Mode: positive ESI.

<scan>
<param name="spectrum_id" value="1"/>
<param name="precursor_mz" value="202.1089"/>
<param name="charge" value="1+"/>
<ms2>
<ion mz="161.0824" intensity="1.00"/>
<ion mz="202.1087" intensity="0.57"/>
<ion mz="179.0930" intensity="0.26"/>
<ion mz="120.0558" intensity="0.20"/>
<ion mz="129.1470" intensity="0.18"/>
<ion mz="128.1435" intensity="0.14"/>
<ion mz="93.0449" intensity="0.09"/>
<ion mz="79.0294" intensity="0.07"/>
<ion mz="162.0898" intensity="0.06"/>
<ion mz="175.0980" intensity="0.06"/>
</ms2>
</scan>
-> Ion formula C10H12N5+; adduct and structure open. Estimated probability 0.98. tR 367 s.
Peak assignments: 202.1087 precursor; 175.0980 C9H11N4+ (loss of HCN); 161.0824 C8H9N4+ (loss of C2H3N); 120.0558 C6H6N3+ (loss of C4H6N2); 93.0449 C5H5N2+; 79.0294 C4H3N2+

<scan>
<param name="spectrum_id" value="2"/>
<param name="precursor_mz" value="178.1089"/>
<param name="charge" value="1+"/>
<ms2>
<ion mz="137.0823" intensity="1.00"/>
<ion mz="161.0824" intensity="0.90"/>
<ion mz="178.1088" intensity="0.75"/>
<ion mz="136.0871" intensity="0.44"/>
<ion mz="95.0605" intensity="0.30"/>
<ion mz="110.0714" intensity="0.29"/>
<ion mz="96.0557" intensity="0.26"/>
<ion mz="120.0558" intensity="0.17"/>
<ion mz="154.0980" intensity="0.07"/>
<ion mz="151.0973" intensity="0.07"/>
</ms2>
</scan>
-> Ion formula C8H12N5+; adduct and structure open. Estimated probability 1.00. tR 366 s.
Peak assignments: 178.1088 precursor; 161.0824 C8H9N4+ (loss of NH3); 151.0973 C7H11N4+ (loss of HCN); 137.0823 C6H9N4+ (loss of C2H3N); 136.0871 C7H10N3+ (loss of CH2N2); 120.0558 C6H6N3+ (loss of C2H6N2); 110.0714 C5H8N3+ (loss of C3H4N2); 96.0557 C4H6N3+ (loss of C4H6N2); 95.0605 C5H7N2+ (loss of C3H5N3)

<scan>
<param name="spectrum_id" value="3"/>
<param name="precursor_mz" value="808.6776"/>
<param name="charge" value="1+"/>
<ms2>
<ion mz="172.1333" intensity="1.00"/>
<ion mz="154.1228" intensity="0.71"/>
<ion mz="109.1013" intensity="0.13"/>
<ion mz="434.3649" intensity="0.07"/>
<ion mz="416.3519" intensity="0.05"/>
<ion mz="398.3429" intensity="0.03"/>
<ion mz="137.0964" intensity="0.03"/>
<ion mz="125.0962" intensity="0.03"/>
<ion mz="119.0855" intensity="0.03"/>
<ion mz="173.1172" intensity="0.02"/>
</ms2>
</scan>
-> Unknown. tR 361 s.

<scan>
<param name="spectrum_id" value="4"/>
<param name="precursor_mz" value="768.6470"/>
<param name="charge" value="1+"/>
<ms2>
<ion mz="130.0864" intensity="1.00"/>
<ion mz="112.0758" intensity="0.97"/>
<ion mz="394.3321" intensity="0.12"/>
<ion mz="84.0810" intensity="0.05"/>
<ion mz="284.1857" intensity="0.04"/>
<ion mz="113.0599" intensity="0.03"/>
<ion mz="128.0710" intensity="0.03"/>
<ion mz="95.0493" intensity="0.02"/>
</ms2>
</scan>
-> Unknown. tR 380 s.

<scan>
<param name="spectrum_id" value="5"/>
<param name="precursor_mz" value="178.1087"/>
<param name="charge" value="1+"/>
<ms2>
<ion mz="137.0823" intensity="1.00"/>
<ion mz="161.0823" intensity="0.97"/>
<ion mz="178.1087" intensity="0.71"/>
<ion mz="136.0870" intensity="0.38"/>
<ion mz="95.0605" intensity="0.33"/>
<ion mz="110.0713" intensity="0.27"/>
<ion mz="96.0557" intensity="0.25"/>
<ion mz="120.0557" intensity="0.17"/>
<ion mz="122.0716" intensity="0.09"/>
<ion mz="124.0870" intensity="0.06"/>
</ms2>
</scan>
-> Ion formula C8H12N5+; adduct and structure open. Estimated probability 1.00. tR 371 s.
Peak assignments: 178.1087 precursor; 161.0823 C8H9N4+ (loss of NH3); 137.0823 C6H9N4+ (loss of C2H3N); 136.0870 C7H10N3+ (loss of CH2N2); 124.0870 C6H10N3+ (loss of C2H2N2); 122.0716 C6H8N3+ (loss of C2H4N2); 120.0557 C6H6N3+ (loss of C2H6N2); 110.0713 C5H8N3+ (loss of C3H4N2); 96.0557 C4H6N3+ (loss of C4H6N2); 95.0605 C5H7N2+ (loss of C3H5N3)

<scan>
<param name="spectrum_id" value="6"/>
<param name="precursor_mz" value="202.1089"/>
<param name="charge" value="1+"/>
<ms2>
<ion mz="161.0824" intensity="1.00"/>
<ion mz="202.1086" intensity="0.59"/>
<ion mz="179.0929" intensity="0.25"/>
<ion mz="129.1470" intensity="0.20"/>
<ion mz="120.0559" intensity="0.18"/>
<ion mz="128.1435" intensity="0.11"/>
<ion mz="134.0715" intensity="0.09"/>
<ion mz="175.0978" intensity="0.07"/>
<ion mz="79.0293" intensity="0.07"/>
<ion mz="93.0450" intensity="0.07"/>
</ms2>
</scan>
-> Ion formula C10H12N5+; adduct and structure open. Estimated probability 1.00. tR 379 s.
Peak assignments: 202.1086 precursor; 175.0978 C9H11N4+ (loss of HCN); 161.0824 C8H9N4+ (loss of C2H3N); 134.0715 C7H8N3+ (loss of C3H4N2); 120.0559 C6H6N3+ (loss of C4H6N2); 93.0450 C5H5N2+; 79.0293 C4H3N2+

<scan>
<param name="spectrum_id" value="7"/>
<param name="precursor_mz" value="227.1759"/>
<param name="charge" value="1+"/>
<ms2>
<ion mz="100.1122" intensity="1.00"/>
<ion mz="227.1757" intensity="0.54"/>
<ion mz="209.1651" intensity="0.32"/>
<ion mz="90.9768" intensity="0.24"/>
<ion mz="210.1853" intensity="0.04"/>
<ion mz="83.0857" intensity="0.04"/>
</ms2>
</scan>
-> Ion formula C12H23N2O2+; adduct and structure open. Estimated probability 1.00. tR 332 s.
Peak assignments: 227.1757 precursor; 209.1651 C12H21N2O+ (loss of H2O); 100.1122 C6H14N+

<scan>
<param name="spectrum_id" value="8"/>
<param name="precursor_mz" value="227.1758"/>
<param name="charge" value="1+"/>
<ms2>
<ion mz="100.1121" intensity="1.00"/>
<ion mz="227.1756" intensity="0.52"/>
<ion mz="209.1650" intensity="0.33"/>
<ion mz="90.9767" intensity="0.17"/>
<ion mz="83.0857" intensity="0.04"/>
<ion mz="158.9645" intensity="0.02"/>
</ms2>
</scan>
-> Ion formula C12H23N2O2+; adduct and structure open. Estimated probability 1.00. tR 322 s.
Peak assignments: 227.1756 precursor; 209.1650 C12H21N2O+ (loss of H2O); 100.1121 C6H14N+

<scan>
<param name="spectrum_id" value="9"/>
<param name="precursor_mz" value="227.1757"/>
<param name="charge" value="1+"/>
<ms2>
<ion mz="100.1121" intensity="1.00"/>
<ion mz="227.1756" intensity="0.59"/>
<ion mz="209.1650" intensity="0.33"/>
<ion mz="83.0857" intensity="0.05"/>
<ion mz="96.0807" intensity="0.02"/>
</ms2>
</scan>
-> Ion formula C12H23N2O2+; adduct and structure open. Estimated probability 1.00. tR 383 s.
Peak assignments: 227.1756 precursor; 209.1650 C12H21N2O+ (loss of H2O); 100.1121 C6H14N+; 83.0857 C6H11+

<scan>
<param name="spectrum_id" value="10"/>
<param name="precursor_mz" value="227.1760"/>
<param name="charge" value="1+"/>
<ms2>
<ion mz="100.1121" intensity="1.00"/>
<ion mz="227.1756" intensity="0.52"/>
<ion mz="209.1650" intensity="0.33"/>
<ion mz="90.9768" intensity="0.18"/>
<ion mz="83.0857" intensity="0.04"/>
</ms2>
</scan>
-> Ion formula C12H23N2O2+; adduct and structure open. Estimated probability 1.00. tR 296 s.
Peak assignments: 227.1756 precursor; 209.1650 C12H21N2O+ (loss of H2O); 100.1121 C6H14N+

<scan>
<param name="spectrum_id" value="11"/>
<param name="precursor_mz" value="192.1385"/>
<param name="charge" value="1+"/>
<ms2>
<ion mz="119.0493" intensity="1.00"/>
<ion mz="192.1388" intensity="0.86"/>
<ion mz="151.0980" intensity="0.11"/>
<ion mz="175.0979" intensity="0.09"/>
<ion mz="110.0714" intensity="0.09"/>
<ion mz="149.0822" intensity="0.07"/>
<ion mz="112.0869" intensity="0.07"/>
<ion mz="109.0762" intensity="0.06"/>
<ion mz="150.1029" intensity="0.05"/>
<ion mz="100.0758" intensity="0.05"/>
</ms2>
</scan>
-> Ion formula C12H18NO+; adduct and structure open. Class: Benzene and substituted derivatives. Estimated probability 1.00. tR 372 s.
Peak assignments: 192.1388 precursor; 119.0493 C8H7O+ (loss of C4H11N); 100.0758 C5H10NO+ (loss of C7H8)

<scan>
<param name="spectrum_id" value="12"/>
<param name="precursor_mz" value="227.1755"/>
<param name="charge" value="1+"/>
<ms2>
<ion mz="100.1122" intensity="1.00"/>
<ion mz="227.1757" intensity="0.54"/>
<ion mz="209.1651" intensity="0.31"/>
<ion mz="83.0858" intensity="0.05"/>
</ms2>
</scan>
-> Ion formula C12H23N2O2+; adduct and structure open. Estimated probability 1.00. tR 378 s.
Peak assignments: 227.1757 precursor; 209.1651 C12H21N2O+ (loss of H2O); 100.1122 C6H14N+; 83.0858 C6H11+

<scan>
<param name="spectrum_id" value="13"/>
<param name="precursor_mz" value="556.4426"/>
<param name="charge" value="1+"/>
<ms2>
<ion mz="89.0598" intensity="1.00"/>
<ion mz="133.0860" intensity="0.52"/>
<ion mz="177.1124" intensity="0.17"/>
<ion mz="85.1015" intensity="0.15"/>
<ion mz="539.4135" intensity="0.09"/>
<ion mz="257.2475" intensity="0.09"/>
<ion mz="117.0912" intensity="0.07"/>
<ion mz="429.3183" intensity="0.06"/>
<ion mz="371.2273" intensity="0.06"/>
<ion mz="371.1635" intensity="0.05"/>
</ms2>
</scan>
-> Ion formula C28H62NO9+; adduct and structure open. Class: Organooxygen compounds. Estimated probability 1.00. tR 331 s.
Peak assignments: 539.4135 C28H59O9+ (loss of NH3); 371.2273 C16H35O9+; 257.2475 C16H33O2+; 177.1124 C8H17O4+; 133.0860 C6H13O3+; 117.0912 C6H13O2+; 89.0598 C4H9O2+; 85.1015 C6H13+

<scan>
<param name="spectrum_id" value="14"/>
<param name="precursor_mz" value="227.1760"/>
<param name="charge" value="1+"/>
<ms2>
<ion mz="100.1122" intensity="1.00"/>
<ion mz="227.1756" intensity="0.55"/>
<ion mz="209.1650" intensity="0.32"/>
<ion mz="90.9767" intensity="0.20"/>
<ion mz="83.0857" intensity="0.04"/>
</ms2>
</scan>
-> Ion formula C12H23N2O2+; adduct and structure open. Estimated probability 1.00. tR 291 s.
Peak assignments: 227.1756 precursor; 209.1650 C12H21N2O+ (loss of H2O); 100.1122 C6H14N+

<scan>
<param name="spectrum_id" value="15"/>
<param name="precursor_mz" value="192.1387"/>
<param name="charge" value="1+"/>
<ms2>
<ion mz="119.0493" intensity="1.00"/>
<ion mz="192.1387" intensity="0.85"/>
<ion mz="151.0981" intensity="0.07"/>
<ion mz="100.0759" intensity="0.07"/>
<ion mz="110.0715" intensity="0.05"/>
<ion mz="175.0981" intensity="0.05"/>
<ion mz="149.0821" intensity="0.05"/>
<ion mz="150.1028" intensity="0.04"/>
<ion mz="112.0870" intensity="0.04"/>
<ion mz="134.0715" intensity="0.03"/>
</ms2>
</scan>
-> Ion formula C12H18NO+; adduct and structure open. Class: Benzene and substituted derivatives. Estimated probability 1.00. tR 362 s.
Peak assignments: 192.1387 precursor; 119.0493 C8H7O+ (loss of C4H11N); 100.0759 C5H10NO+ (loss of C7H8)

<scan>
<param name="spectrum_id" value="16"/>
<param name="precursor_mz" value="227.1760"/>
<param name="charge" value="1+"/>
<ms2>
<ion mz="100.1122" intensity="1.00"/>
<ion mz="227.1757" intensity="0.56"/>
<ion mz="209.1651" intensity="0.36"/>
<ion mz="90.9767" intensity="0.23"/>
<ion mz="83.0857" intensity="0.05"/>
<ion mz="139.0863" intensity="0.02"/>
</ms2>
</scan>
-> Ion formula C12H23N2O2+; adduct and structure open. Estimated probability 1.00. tR 312 s.
Peak assignments: 227.1757 precursor; 209.1651 C12H21N2O+ (loss of H2O); 100.1122 C6H14N+; 83.0857 C6H11+

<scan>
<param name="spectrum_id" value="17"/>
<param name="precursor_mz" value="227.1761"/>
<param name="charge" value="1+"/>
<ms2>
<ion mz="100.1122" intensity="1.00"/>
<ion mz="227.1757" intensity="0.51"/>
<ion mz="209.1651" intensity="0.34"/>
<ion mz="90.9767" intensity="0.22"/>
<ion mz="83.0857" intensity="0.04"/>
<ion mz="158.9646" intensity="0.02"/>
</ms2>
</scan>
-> Ion formula C12H23N2O2+; adduct and structure open. Estimated probability 1.00. tR 301 s.
Peak assignments: 227.1757 precursor; 209.1651 C12H21N2O+ (loss of H2O); 100.1122 C6H14N+; 83.0857 C6H11+

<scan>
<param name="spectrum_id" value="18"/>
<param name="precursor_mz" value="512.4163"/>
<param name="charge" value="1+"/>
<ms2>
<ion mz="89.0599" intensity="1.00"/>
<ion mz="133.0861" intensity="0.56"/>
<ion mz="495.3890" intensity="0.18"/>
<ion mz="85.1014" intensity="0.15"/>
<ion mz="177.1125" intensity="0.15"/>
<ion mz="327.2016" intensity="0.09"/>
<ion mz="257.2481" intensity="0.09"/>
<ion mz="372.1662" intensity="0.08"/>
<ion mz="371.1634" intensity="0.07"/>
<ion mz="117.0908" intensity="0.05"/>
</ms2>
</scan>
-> Ion formula C26H58NO8+; adduct and structure open. Class: Organooxygen compounds. Estimated probability 0.99. tR 337 s.
Peak assignments: 495.3890 C26H55O8+ (loss of NH3); 327.2016 C14H31O8+; 257.2481 C16H33O2+; 177.1125 C8H17O4+; 133.0861 C6H13O3+; 117.0908 C6H13O2+; 89.0599 C4H9O2+; 85.1014 C6H13+

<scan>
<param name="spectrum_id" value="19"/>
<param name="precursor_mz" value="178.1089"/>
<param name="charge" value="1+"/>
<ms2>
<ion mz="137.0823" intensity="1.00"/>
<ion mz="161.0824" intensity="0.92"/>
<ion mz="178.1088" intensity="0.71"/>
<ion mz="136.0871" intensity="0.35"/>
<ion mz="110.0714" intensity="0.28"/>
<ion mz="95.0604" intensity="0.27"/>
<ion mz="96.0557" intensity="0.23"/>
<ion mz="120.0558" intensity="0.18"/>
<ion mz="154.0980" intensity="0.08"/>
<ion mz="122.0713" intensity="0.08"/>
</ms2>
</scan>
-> Ion formula C8H12N5+; adduct and structure open. Estimated probability 1.00. tR 384 s.
Peak assignments: 178.1088 precursor; 161.0824 C8H9N4+ (loss of NH3); 137.0823 C6H9N4+ (loss of C2H3N); 136.0871 C7H10N3+ (loss of CH2N2); 122.0713 C6H8N3+ (loss of C2H4N2); 120.0558 C6H6N3+ (loss of C2H6N2); 110.0714 C5H8N3+ (loss of C3H4N2); 96.0557 C4H6N3+ (loss of C4H6N2); 95.0604 C5H7N2+ (loss of C3H5N3)

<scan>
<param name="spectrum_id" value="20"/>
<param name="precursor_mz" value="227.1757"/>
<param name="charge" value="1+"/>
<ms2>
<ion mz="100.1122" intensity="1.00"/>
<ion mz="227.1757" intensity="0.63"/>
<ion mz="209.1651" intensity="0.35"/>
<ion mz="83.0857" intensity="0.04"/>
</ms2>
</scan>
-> Ion formula C12H23N2O2+; adduct and structure open. Estimated probability 1.00. tR 367 s.
Peak assignments: 227.1757 precursor; 209.1651 C12H21N2O+ (loss of H2O); 100.1122 C6H14N+; 83.0857 C6H11+

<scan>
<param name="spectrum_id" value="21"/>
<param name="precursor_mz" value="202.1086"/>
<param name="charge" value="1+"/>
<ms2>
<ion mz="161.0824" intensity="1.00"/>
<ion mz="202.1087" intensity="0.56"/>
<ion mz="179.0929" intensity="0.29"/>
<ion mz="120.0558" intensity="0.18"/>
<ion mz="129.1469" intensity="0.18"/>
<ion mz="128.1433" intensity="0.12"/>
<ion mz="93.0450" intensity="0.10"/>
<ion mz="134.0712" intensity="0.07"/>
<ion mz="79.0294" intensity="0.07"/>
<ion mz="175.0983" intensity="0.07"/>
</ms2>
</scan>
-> Ion formula C10H12N5+; adduct and structure open. Estimated probability 0.99. tR 372 s.
Peak assignments: 202.1087 precursor; 175.0983 C9H11N4+ (loss of HCN); 161.0824 C8H9N4+ (loss of C2H3N); 134.0712 C7H8N3+ (loss of C3H4N2); 120.0558 C6H6N3+ (loss of C4H6N2); 93.0450 C5H5N2+; 79.0294 C4H3N2+

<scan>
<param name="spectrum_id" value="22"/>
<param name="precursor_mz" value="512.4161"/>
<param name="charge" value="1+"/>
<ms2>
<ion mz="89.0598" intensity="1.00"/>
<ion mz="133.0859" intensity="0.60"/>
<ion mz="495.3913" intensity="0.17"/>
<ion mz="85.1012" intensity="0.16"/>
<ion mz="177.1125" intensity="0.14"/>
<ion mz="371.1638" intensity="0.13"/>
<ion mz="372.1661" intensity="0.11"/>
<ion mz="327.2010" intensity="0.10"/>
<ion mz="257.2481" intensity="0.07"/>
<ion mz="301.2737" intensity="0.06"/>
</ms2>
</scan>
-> Ion formula C26H58NO8+; adduct and structure open. Class: Organooxygen compounds. Estimated probability 0.99. tR 326 s.
Peak assignments: 495.3913 C26H55O8+ (loss of NH3); 327.2010 C14H31O8+; 257.2481 C16H33O2+; 177.1125 C8H17O4+; 133.0859 C6H13O3+; 89.0598 C4H9O2+; 85.1012 C6H13+

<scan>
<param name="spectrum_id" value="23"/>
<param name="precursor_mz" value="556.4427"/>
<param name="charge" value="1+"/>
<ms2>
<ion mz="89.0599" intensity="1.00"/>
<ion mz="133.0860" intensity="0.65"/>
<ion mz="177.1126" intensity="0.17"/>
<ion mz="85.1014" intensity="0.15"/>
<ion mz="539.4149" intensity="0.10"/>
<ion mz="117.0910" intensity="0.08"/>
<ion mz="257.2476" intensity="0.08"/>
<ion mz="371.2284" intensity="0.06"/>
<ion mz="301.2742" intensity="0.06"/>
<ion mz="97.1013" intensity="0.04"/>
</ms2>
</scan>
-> Ion formula C28H62NO9+; adduct and structure open. Class: Organooxygen compounds. Estimated probability 1.00. tR 337 s.
Peak assignments: 539.4149 C28H59O9+ (loss of NH3); 371.2284 C16H35O9+; 301.2742 C18H37O3+; 257.2476 C16H33O2+; 177.1126 C8H17O4+; 133.0860 C6H13O3+; 117.0910 C6H13O2+; 89.0599 C4H9O2+; 85.1014 C6H13+

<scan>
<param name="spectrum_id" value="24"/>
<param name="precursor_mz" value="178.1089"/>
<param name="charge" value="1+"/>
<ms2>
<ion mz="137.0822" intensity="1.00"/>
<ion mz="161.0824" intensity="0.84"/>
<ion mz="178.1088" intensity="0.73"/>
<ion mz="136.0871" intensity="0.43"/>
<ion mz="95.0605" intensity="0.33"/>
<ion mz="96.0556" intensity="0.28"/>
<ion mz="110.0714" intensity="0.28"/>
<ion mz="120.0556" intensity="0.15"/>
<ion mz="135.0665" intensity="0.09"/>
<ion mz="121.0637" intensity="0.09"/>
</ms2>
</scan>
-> Ion formula C8H12N5+; adduct and structure open. Estimated probability 1.00. tR 361 s.
Peak assignments: 178.1088 precursor; 161.0824 C8H9N4+ (loss of NH3); 137.0822 C6H9N4+ (loss of C2H3N); 136.0871 C7H10N3+ (loss of CH2N2); 135.0665 C6H7N4+ (loss of C2H5N); 120.0556 C6H6N3+ (loss of C2H6N2); 110.0714 C5H8N3+ (loss of C3H4N2); 96.0556 C4H6N3+ (loss of C4H6N2); 95.0605 C5H7N2+ (loss of C3H5N3)

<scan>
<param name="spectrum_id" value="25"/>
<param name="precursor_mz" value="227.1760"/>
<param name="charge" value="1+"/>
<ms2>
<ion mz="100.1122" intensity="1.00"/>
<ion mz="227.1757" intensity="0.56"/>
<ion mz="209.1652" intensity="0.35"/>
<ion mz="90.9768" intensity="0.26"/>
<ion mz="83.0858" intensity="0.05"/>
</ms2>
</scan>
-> Ion formula C12H23N2O2+; adduct and structure open. Estimated probability 1.00. tR 351 s.
Peak assignments: 227.1757 precursor; 209.1652 C12H21N2O+ (loss of H2O); 100.1122 C6H14N+; 83.0858 C6H11+

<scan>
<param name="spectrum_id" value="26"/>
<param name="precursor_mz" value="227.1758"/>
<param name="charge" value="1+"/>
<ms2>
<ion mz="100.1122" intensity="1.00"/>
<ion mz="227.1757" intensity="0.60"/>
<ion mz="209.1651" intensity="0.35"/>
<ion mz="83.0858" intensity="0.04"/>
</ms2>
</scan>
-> Ion formula C12H23N2O2+; adduct and structure open. Estimated probability 1.00. tR 372 s.
Peak assignments: 227.1757 precursor; 209.1651 C12H21N2O+ (loss of H2O); 100.1122 C6H14N+

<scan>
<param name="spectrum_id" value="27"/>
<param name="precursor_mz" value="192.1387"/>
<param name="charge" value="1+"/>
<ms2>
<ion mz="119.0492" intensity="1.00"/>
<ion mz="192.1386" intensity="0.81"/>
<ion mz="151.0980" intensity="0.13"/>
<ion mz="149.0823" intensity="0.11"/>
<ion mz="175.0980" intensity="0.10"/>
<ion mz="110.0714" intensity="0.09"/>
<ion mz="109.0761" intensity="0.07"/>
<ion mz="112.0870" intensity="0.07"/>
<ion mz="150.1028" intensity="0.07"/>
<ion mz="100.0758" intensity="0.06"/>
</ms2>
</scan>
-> Ion formula C12H18NO+; adduct and structure open. Class: Benzene and substituted derivatives. Estimated probability 1.00. tR 379 s.
Peak assignments: 192.1386 precursor; 119.0492 C8H7O+ (loss of C4H11N); 100.0758 C5H10NO+ (loss of C7H8)

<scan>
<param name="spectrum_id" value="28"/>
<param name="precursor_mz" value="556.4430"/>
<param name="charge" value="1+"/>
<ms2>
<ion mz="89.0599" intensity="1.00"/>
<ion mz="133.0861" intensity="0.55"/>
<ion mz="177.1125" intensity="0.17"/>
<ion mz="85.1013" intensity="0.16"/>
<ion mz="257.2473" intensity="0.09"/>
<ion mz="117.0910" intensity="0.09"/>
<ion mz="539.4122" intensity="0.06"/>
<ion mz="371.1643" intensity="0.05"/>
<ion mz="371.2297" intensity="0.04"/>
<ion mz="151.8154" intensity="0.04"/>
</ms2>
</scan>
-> Ion formula C28H62NO9+; adduct and structure open. Class: Organooxygen compounds. Estimated probability 1.00. tR 342 s.
Peak assignments: 371.2297 C16H35O9+; 257.2473 C16H33O2+; 177.1125 C8H17O4+; 133.0861 C6H13O3+; 117.0910 C6H13O2+; 89.0599 C4H9O2+; 85.1013 C6H13+

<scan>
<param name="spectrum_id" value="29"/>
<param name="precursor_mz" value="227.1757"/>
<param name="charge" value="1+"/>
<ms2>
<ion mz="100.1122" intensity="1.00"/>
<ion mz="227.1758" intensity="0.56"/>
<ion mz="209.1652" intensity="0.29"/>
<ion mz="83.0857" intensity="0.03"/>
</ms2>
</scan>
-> Ion formula C12H23N2O2+; adduct and structure open. Estimated probability 1.00. tR 361 s.
Peak assignments: 227.1758 precursor; 209.1652 C12H21N2O+ (loss of H2O); 100.1122 C6H14N+

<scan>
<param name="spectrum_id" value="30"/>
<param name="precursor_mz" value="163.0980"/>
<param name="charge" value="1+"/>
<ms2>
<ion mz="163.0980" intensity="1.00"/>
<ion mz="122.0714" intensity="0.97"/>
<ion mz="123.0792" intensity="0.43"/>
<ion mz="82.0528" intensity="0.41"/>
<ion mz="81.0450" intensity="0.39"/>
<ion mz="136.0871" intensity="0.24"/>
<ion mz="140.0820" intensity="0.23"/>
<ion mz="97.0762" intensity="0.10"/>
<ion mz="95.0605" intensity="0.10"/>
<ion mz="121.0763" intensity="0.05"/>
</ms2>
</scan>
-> Ion formula C8H11N4+; adduct and structure open. Estimated probability 1.00. tR 377 s.
Peak assignments: 163.0980 precursor; 136.0871 C7H10N3+ (loss of HCN); 123.0792 C6H9N3+•; 122.0714 C6H8N3+ (loss of C2H3N); 121.0763 C7H9N2+ (loss of CH2N2); 97.0762 C5H9N2+ (loss of C3H2N2); 95.0605 C5H7N2+ (loss of C3H4N2); 81.0450 C4H5N2+ (loss of C4H6N2)

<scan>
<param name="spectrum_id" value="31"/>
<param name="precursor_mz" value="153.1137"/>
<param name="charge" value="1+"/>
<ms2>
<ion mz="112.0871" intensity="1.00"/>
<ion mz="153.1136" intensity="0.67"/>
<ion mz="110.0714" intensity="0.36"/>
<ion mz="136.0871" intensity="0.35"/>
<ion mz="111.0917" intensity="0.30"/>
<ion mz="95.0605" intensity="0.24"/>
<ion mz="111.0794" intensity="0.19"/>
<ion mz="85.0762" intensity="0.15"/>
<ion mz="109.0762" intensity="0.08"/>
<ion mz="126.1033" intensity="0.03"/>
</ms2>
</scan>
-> Ion formula C7H13N4+; adduct and structure open. Estimated probability 1.00. tR 382 s.
Peak assignments: 153.1136 precursor; 136.0871 C7H10N3+ (loss of NH3); 112.0871 C5H10N3+ (loss of C2H3N); 111.0917 C6H11N2+ (loss of CH2N2); 110.0714 C5H8N3+ (loss of C2H5N); 109.0762 C6H9N2+ (loss of CH4N2); 95.0605 C5H7N2+ (loss of C2H6N2); 85.0762 C4H9N2+ (loss of C3H4N2)

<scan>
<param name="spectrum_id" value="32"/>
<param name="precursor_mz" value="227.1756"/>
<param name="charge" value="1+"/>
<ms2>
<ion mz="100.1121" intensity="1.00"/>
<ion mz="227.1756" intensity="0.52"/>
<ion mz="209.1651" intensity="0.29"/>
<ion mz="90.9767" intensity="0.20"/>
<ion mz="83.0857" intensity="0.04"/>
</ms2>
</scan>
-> Ion formula C12H23N2O2+; adduct and structure open. Estimated probability 1.00. tR 327 s.
Peak assignments: 227.1756 precursor; 209.1651 C12H21N2O+ (loss of H2O); 100.1121 C6H14N+; 83.0857 C6H11+

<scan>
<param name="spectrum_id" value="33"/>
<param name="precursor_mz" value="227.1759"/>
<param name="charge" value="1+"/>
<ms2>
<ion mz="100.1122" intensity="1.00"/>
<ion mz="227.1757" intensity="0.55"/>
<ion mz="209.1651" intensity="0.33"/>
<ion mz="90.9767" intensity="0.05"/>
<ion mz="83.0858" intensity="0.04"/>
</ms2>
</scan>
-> Ion formula C12H23N2O2+; adduct and structure open. Estimated probability 1.00. tR 356 s.
Peak assignments: 227.1757 precursor; 209.1651 C12H21N2O+ (loss of H2O); 100.1122 C6H14N+

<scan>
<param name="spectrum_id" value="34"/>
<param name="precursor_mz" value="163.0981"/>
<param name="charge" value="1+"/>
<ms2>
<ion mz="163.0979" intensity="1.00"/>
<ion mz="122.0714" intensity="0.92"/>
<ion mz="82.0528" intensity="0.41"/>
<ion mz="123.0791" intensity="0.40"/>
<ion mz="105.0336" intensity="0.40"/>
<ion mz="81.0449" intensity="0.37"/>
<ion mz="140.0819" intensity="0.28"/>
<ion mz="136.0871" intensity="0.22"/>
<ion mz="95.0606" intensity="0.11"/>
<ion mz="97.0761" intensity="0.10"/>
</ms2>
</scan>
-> Ion formula C8H11N4+; adduct and structure open. Estimated probability 1.00. tR 360 s.
Peak assignments: 163.0979 precursor; 136.0871 C7H10N3+ (loss of HCN); 123.0791 C6H9N3+•; 122.0714 C6H8N3+ (loss of C2H3N); 97.0761 C5H9N2+ (loss of C3H2N2); 95.0606 C5H7N2+ (loss of C3H4N2); 81.0449 C4H5N2+ (loss of C4H6N2)

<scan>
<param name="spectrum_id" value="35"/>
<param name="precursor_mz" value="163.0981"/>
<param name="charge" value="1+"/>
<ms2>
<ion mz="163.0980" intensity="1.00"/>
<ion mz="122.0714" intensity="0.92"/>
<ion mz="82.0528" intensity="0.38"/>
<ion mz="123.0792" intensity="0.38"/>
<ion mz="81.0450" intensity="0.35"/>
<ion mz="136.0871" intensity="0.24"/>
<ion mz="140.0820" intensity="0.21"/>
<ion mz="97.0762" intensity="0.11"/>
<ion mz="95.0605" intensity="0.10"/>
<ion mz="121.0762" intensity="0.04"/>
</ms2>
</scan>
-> Ion formula C8H11N4+; adduct and structure open. Estimated probability 1.00. tR 382 s.
Peak assignments: 163.0980 precursor; 136.0871 C7H10N3+ (loss of HCN); 123.0792 C6H9N3+•; 122.0714 C6H8N3+ (loss of C2H3N); 121.0762 C7H9N2+ (loss of CH2N2); 97.0762 C5H9N2+ (loss of C3H2N2); 95.0605 C5H7N2+ (loss of C3H4N2); 81.0450 C4H5N2+ (loss of C4H6N2)

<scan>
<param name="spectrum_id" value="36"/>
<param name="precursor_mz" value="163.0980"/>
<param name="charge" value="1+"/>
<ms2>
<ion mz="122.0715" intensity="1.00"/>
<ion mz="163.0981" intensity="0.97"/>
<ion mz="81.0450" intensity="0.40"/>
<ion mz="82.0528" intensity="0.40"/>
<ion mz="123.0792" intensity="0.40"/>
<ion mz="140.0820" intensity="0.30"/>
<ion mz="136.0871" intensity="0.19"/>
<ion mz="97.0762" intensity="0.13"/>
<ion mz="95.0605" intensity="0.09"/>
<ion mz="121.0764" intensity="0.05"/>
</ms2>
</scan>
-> Ion formula C8H11N4+; adduct and structure open. Estimated probability 1.00. tR 365 s.
Peak assignments: 163.0981 precursor; 136.0871 C7H10N3+ (loss of HCN); 123.0792 C6H9N3+•; 122.0715 C6H8N3+ (loss of C2H3N); 121.0764 C7H9N2+ (loss of CH2N2); 97.0762 C5H9N2+ (loss of C3H2N2); 95.0605 C5H7N2+ (loss of C3H4N2); 81.0450 C4H5N2+ (loss of C4H6N2)

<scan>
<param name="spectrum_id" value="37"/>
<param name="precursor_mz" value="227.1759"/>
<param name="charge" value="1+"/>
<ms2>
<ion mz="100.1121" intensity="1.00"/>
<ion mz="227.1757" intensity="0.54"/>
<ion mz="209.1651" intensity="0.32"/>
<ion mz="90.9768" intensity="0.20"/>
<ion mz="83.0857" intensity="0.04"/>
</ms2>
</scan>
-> Ion formula C12H23N2O2+; adduct and structure open. Estimated probability 1.00. tR 317 s.
Peak assignments: 227.1757 precursor; 209.1651 C12H21N2O+ (loss of H2O); 100.1121 C6H14N+

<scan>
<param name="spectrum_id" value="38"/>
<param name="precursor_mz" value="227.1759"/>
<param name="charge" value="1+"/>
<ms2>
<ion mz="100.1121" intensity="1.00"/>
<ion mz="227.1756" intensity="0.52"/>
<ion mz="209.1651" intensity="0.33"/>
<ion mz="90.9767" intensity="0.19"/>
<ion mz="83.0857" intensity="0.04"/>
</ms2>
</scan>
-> Ion formula C12H23N2O2+; adduct and structure open. Estimated probability 1.00. tR 306 s.
Peak assignments: 227.1756 precursor; 209.1651 C12H21N2O+ (loss of H2O); 100.1121 C6H14N+

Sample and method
Mass spectrometer: Q Exactive
Study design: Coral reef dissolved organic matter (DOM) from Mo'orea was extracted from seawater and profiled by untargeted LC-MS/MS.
Method: Q Exactive LC-MS/MS, PPL extract
Run type: blank
Project: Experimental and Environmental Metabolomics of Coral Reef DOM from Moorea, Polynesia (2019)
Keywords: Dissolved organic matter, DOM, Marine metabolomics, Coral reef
